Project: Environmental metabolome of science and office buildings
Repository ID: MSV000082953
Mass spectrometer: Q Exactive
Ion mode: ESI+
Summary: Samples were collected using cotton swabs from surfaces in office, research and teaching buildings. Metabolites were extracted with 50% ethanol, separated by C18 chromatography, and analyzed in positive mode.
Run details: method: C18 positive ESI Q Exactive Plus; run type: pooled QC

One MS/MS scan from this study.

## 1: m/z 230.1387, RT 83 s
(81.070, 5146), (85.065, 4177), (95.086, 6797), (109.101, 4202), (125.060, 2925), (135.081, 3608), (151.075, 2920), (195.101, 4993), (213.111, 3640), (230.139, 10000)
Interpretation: Composition C11H20NO4+; not identified further. Estimated probability 1.00.
Peaks:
- 81.070: C6H9+ loss of C5H11NO4
- 85.065: C5H9O+ loss of C6H11NO3
- 95.086: C7H11+ loss of C4H9NO4
- 109.101: C8H13+ loss of C3H7NO4
- 125.060: C7H9O2+ loss of C4H11NO2
- 135.081: C9H11O+ loss of C2H9NO3
- 151.075: C9H11O2+ loss of C2H9NO2
- 230.139: precursor
